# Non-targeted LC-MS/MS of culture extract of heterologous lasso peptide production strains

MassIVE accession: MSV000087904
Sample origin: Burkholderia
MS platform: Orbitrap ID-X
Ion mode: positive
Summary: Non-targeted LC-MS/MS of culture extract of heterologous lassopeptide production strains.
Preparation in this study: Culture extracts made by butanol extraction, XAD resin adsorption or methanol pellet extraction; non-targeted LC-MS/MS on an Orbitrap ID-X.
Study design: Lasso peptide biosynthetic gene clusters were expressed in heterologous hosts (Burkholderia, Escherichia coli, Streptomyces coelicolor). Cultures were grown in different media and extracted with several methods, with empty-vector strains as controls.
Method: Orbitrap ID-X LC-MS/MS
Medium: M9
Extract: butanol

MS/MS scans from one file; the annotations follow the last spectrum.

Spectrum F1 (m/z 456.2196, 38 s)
(276.1085,100) [C11H18NO7+] (163.1080,68) [C6H15N2O3+] (277.1400,66) [C11H21N2O6+] (259.1292,53) [C11H19N2O5+] (241.1188,48) [C11H17N2O4+] (294.1190,48) [C11H20NO8+] (258.0977,43) (295.1506,37) [C11H23N2O7+] (162.0763,34) [C6H12NO4+] (144.0657,27) [C6H10NO3+] (240.0873,25) [C11H14NO5+] (234.0977,21) [C9H16NO6+] (187.1080,21) [C8H15N2O3+] (132.0657,17) [C5H10NO3+]
Spectrum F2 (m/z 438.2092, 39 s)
(163.1078,100) [C6H15N2O3+] (276.1089,81) (234.0978,60) [C9H16NO6+] (241.1188,49) [C11H17N2O4+] (216.0871,38) [C9H14NO5+] (258.0977,38) [C11H16NO6+] (205.1186,36) [C8H17N2O4+] (259.1296,29) [C11H19N2O5+] (277.1400,25) [C11H21N2O6+] (162.0762,17) [C6H12NO4+] (187.1079,17) [C8H15N2O3+] (174.0761,17) [C7H12NO4+] (186.0767,13) [C8H12NO4+] (240.0872,12) [C11H14NO5+]
Spectrum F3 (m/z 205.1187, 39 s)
(68.0498,100) [C4H6N+] (60.0447,65) [C2H6NO+] (84.0448,56) [C4H6NO+] (110.0607,43) [C6H8NO+] (82.0655,38) [C5H8N+] (86.0605,30) [C4H8NO+] (187.1094,27) (98.0606,27) [C5H8NO+] (56.0498,23) [C3H6N+] (85.0289,21) [C4H5O2+] (83.0608,20) [C4H7N2+] (102.0555,19) [C4H8NO2+] (80.0499,17) [C5H6N+] (70.0654,17) [C4H8N+]

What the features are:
F1 (456.2196): Ion C17H34N3O11+, likely [M+H]+ of C17H33N3O11; structure open. Class: Organooxygen compounds.
F2 (438.2092): Ion formula C17H32N3O10+; adduct and structure open. This ion alone may not settle the call.
F3 (205.1187): Ion formula C8H17N2O4+; adduct and structure open.
